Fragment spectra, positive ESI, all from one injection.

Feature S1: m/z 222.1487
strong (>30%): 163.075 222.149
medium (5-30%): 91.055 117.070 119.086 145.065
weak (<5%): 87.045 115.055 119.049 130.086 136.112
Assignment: Ion formula C13H20NO2+; adduct and structure open. tR 2.5 min.
Peak formulas, by exact mass: m/z 91.055 C7H7+ | m/z 117.070 C9H9+ | m/z 119.086 C9H11+ | m/z 130.086 C6H12NO2+ (C7H8 lost) | m/z 145.065 C10H9O+ (C3H11NO lost) | m/z 163.075 C10H11O2+ (C3H9N lost) | m/z 222.149 C13H20NO2+ precursor

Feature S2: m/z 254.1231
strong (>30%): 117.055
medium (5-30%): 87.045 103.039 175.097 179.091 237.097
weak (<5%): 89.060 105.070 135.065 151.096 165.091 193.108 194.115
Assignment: Likely formula C9H16O7 ([M+NH4]+, ion C9H20NO7+). Likely class: Carboxylic acids and derivatives. tR 3.0 min.
Peak formulas, by exact mass: m/z 87.045 C4H7O2+ | m/z 103.039 C4H7O3+ | m/z 117.055 C5H9O3+ | m/z 175.097 C8H15O4+ (CH5NO3 lost) | m/z 179.091 C7H15O5+ (C2H5NO2 lost) | m/z 237.097 C9H17O7+ (NH3 lost)

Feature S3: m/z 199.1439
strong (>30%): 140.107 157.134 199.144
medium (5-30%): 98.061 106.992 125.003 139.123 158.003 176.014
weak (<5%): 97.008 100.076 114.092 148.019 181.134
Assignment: Ion formula C10H19N2O2+; adduct and structure open. tR 2.9 min.
Peak formulas, by exact mass: m/z 98.061 C5H8NO+ | m/z 139.123 C8H15N2+ (C2H4O2 lost) | m/z 140.107 C8H14NO+ (C2H5NO lost) | m/z 157.134 C8H17N2O+ (C2H2O lost) | m/z 199.144 C10H19N2O2+ precursor

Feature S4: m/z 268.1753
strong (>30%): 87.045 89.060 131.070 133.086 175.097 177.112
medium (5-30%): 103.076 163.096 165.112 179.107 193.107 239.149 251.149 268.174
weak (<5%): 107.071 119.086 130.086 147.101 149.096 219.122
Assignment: Likely formula C11H22O6 ([M+NH4]+, ion C11H26NO6+). tR 3.6 min.
Peak formulas, by exact mass: m/z 87.045 C4H7O2+ | m/z 89.060 C4H9O2+ | m/z 103.076 C5H11O2+ | m/z 131.070 C6H11O3+ | m/z 133.086 C6H13O3+ | m/z 149.096 C10H13O+ | m/z 163.096 C7H15O4+ | m/z 165.112 C7H17O4+ | m/z 175.097 C8H15O4+ (C3H11NO2 lost) | m/z 177.112 C8H17O4+ (C3H9NO2 lost) | m/z 179.107 C11H15O2+ (H11NO4 lost) | m/z 193.107 C8H17O5+ (C3H9NO lost) | m/z 239.149 C10H23O6+ (CH3N lost) | m/z 251.149 C11H23O6+ (NH3 lost) | m/z 268.174 C11H26NO6+ precursor
Structure candidates for C11H22O6 [M+NH4]+, most likely first: COCCOCCOCCOCCOCC=O 22% | methyl 3-[2-[2-(2-methoxyethoxy)ethoxy]ethoxy]propanoate, COCCOCCOCCOCCC(=O)OC 14% | other 64%

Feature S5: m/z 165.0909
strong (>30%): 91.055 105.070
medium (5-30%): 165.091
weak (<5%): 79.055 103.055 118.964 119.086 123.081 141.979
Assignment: Ion formula C10H13O2+; adduct and structure open. tR 3.0 min.
Peak formulas, by exact mass: m/z 91.055 C7H7+ (C3H6O2 lost) | m/z 105.070 C8H9+ (C2H4O2 lost) | m/z 165.091 C10H13O2+ precursor

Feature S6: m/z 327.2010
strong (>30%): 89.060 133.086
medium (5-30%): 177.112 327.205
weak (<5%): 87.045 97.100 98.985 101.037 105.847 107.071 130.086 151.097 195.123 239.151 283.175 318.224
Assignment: C14H30O8, seen as [M+H]+; assigned to heptaethylene glycol, OCCOCCOCCOCCOCCOCCOCCO. Likely class: Organooxygen compounds. tR 3.3 min.
Peak formulas, by exact mass: m/z 89.060 C4H9O2+ from *CCOCCO | m/z 133.086 C6H13O3+ from *CCOCCOCCO | m/z 177.112 C8H17O4+ from *CCOCCOCCOCCO | m/z 327.205 C14H31O8+ precursor
Structure candidates for C14H30O8 [M+H]+, most likely first: heptaethylene glycol, OCCOCCOCCOCCOCCOCCOCCO 98% | other 2%

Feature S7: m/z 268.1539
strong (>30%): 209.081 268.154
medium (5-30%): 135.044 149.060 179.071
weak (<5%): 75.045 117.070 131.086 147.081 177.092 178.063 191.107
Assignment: Tentative composition C14H22NO4+. tR 3.1 min.
Peak formulas, by exact mass: m/z 75.045 C3H7O2+ | m/z 135.044 C8H7O2+ | m/z 149.060 C9H9O2+ | m/z 179.071 C10H11O3+ (C4H11NO lost) | m/z 209.081 C11H13O4+ (C3H9N lost) | m/z 268.154 C14H22NO4+ precursor

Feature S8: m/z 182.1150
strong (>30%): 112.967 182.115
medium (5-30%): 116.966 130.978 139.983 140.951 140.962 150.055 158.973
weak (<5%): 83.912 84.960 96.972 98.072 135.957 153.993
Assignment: Not annotated. tR 3.2 min.

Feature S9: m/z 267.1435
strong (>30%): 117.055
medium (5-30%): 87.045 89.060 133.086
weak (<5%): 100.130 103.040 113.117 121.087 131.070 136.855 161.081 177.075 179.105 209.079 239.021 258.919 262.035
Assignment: Likely formula C11H22O7 ([M+H]+, ion C11H23O7+). Likely class: Carboxylic acids and derivatives. tR 3.4 min.
Peak formulas, by exact mass: m/z 87.045 C4H7O2+ | m/z 89.060 C4H9O2+ | m/z 117.055 C5H9O3+ | m/z 133.086 C6H13O3+
Structure candidates for C11H22O7 [M+H]+, most likely first: COC(=O)COCCOCCOCCOCCO 37% | other 63%

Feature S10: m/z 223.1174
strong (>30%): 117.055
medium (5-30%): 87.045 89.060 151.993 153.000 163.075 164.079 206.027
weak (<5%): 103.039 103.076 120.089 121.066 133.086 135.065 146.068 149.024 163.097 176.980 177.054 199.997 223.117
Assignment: Likely formula C9H18O6 ([M+H]+, ion C9H19O6+). tR 2.9 min.
Peak formulas, by exact mass: m/z 87.045 C4H7O2+ | m/z 89.060 C4H9O2+ | m/z 117.055 C5H9O3+ | m/z 223.117 C9H19O6+ precursor
Structure candidates for C9H18O6 [M+H]+, most likely first: 2-[2-(2-hydroxyethoxy)ethoxy]ethyl 2-methoxyacetate, COCC(=O)OCCOCCOCCO 13% | methyl 2-[2-[2-(2-hydroxyethoxy)ethoxy]ethoxy]acetate, COC(=O)COCCOCCOCCO 10% | other 77%

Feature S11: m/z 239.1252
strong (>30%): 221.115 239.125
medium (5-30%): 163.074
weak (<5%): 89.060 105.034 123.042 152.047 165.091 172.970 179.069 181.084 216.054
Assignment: Likely formula C11H20O4 ([M+Na]+, ion C11H20NaO4+). tR 3.4 min.
Peak formulas, by exact mass: m/z 89.060 C4H9O2+ | m/z 105.034 C7H5O+ | m/z 123.042 C5H8NaO2+ | m/z 163.074 C8H12NaO2+ (C3H8O2 lost) | m/z 221.115 C11H18NaO3+ (H2O lost) | m/z 239.125 C11H20NaO4+ precursor

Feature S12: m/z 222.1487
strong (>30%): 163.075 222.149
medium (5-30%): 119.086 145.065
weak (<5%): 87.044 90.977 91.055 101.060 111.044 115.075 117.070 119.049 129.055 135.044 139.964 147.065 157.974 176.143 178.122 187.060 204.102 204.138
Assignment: Ion formula C13H20NO2+; adduct and structure open. tR 3.3 min.
Peak formulas, by exact mass: m/z 119.086 C9H11+ | m/z 145.065 C10H9O+ (C3H11NO lost) | m/z 163.075 C10H11O2+ (C3H9N lost) | m/z 222.149 C13H20NO2+ precursor

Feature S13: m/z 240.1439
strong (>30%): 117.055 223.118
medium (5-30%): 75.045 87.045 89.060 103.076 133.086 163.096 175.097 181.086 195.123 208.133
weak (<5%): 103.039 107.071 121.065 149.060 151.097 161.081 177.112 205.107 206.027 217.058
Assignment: Ion formula C9H22NO6+; adduct and structure open. Likely class: Carboxylic acids and derivatives. tR 2.8 min.
Peak formulas, by exact mass: m/z 75.045 C3H7O2+ | m/z 87.045 C4H7O2+ | m/z 89.060 C4H9O2+ | m/z 103.039 C4H7O3+ | m/z 103.076 C5H11O2+ | m/z 117.055 C5H9O3+ | m/z 133.086 C6H13O3+ | m/z 163.096 C7H15O4+ (C2H7NO2 lost) | m/z 175.097 C8H15O4+ (CH7NO2 lost) | m/z 195.123 C8H19O5+ (CH3NO lost) | m/z 223.118 C9H19O6+ (NH3 lost)

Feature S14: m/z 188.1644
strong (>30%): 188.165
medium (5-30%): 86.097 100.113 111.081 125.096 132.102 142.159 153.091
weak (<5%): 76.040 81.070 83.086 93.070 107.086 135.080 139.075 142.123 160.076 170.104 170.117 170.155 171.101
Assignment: Likely formula C10H21NO2 ([M+H]+, ion C10H22NO2+). Likely class: Carboxylic acids and derivatives. tR 3.5 min.
Peak formulas, by exact mass: m/z 76.040 C2H6NO2+ | m/z 83.086 C6H11+ | m/z 86.097 C5H12N+ | m/z 93.070 C7H9+ (C3H13NO2 lost) | m/z 100.113 C6H14N+ (C4H8O2 lost) | m/z 107.086 C8H11+ (C2H11NO2 lost) | m/z 111.081 C7H11O+ (C3H11NO lost) | m/z 125.096 C8H13O+ (C2H9NO lost) | m/z 132.102 C6H14NO2+ (C4H8 lost) | m/z 142.159 C9H20N+ (CH2O2 lost) | m/z 188.165 C10H22NO2+ precursor
Structure candidates for C10H21NO2 [M+H]+, most likely first: 2-(dibutylamino)acetic acid, CCCCN(CCCC)CC(=O)O 36% | other 64%

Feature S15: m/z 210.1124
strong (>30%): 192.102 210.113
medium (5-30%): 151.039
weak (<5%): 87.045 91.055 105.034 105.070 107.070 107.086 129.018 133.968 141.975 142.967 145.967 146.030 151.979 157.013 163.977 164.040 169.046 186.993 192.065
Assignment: Ion formula C11H16NO3+; adduct and structure open. tR 0.8 min.
Peak formulas, by exact mass: m/z 105.034 C7H5O+ | m/z 107.086 C8H11+ | m/z 151.039 C8H7O3+ (C3H9N lost) | m/z 192.102 C11H14NO2+ (H2O lost) | m/z 210.113 C11H16NO3+ precursor

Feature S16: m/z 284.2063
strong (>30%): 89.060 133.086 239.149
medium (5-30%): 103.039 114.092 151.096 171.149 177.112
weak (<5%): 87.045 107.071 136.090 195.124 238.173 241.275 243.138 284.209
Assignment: Ion formula C12H30NO6+; adduct and structure open. Likely class: Organooxygen compounds. tR 2.5 min.
Peak formulas, by exact mass: m/z 89.060 C4H9O2+ | m/z 103.039 C4H7O3+ | m/z 133.086 C6H13O3+ | m/z 151.096 C6H15O4+ | m/z 239.149 C10H23O6+ (C2H7N lost) | m/z 284.209 C12H30NO6+ precursor

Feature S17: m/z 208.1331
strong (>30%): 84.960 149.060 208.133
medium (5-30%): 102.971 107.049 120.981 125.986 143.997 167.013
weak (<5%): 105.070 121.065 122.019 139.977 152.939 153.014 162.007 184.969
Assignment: Ion formula C12H18NO2+; adduct and structure open. tR 0.8 min.
Peak formulas, by exact mass: m/z 107.049 C7H7O+ | m/z 149.060 C9H9O2+ (C3H9N lost) | m/z 208.133 C12H18NO2+ precursor
Structure candidates for C12H17NO2 [M]+, most likely first: Phenylalanine betaine, C[N+](C)(C)C(Cc1ccccc1)C(=O)[O-] 12% | other 88%

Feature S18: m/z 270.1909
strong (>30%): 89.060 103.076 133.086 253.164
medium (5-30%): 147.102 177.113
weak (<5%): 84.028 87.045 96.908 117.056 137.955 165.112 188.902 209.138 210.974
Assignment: C11H24O6, seen as [M+NH4]+; assigned to 2,5,8,11,14-Pentaoxahexadecan-16-ol, COCCOCCOCCOCCOCCO. Likely class: Organooxygen compounds. tR 3.2 min.
Peak formulas, by exact mass: m/z 89.060 C4H9O2+ | m/z 103.076 C5H11O2+ from *CCOCCOC | m/z 133.086 C6H13O3+ | m/z 147.102 C7H15O3+ from *CCOCCOCCOC | m/z 177.113 C8H17O4+ (C3H11NO2 lost) | m/z 209.138 C9H21O5+ (C2H7NO lost) | m/z 253.164 C11H25O6+ (NH3 lost)
Structure candidates for C11H24O6 [M+NH4]+, most likely first: 2,5,8,11,14-Pentaoxahexadecan-16-ol, COCCOCCOCCOCCOCCO 95% | other 5%

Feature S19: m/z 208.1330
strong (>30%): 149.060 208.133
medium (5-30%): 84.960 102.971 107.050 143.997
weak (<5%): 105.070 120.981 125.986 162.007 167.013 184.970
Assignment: Ion formula C12H18NO2+; adduct and structure open. tR 1.7 min.
Peak formulas, by exact mass: m/z 107.050 C7H7O+ | m/z 149.060 C9H9O2+ (C3H9N lost) | m/z 208.133 C12H18NO2+ precursor

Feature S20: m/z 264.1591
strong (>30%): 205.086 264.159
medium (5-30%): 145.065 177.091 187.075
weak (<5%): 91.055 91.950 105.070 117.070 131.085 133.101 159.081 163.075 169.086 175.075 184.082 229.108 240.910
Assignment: Ion formula C15H22NO3+; adduct and structure open. tR 2.7 min.
Peak formulas, by exact mass: m/z 133.101 C10H13+ | m/z 145.065 C10H9O+ | m/z 177.091 C11H13O2+ (C4H9NO lost) | m/z 187.075 C12H11O2+ (C3H11NO lost) | m/z 205.086 C12H13O3+ (C3H9N lost) | m/z 264.159 C15H22NO3+ precursor

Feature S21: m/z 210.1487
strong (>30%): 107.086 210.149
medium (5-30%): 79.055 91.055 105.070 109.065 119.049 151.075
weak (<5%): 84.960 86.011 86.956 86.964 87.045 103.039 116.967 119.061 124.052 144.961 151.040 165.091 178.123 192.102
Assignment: Ion formula C12H20NO2+; adduct and structure open. tR 3.0 min.
Peak formulas, by exact mass: m/z 79.055 C6H7+ | m/z 91.055 C7H7+ | m/z 105.070 C8H9+ | m/z 107.086 C8H11+ | m/z 109.065 C7H9O+ | m/z 151.075 C9H11O2+ (C3H9N lost) | m/z 178.123 C11H16NO+ (CH4O lost) | m/z 210.149 C12H20NO2+ precursor

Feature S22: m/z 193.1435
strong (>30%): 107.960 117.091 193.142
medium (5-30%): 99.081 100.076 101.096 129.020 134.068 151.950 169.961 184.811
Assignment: Likely formula C9H20O4 ([M+H]+, ion C9H21O4+). Likely class: Organooxygen compounds. tR 3.5 min.
Peak formulas, by exact mass: m/z 99.081 C6H11O+ (C3H10O3 lost) | m/z 101.096 C6H13O+ (C3H8O3 lost) | m/z 117.091 C6H13O2+ (C3H8O2 lost) | m/z 193.142 C9H21O4+ precursor

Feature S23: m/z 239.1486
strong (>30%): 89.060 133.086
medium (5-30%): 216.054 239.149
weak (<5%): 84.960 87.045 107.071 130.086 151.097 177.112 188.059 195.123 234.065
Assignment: Ion formula C10H23O6+; adduct and structure open. Likely class: Organooxygen compounds. Possibly formed in the source. tR 2.6 min.
Peak formulas, by exact mass: m/z 89.060 C4H9O2+ | m/z 133.086 C6H13O3+ | m/z 177.112 C8H17O4+ (C2H6O2 lost) | m/z 239.149 C10H23O6+ precursor

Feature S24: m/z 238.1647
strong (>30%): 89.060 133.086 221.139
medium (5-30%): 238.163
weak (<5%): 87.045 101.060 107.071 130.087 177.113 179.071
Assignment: Ion formula C10H24NO5+; adduct and structure open. Likely class: Organooxygen compounds. tR 3.1 min.
Peak formulas, by exact mass: m/z 89.060 C4H9O2+ | m/z 133.086 C6H13O3+ | m/z 221.139 C10H21O5+ (NH3 lost) | m/z 238.163 C10H24NO5+ precursor

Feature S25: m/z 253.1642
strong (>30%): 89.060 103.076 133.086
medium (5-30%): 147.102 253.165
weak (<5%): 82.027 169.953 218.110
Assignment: Ion formula C11H25O6+; adduct and structure open. Likely class: Organooxygen compounds. tR 3.3 min.
Peak formulas, by exact mass: m/z 89.060 C4H9O2+ | m/z 103.076 C5H11O2+ | m/z 133.086 C6H13O3+ | m/z 147.102 C7H15O3+ | m/z 253.165 C11H25O6+ precursor

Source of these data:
Instrument: Q Exactive
Method: acidic mobile phase
Run type: blank
Project: 2D-DOM I
Tags: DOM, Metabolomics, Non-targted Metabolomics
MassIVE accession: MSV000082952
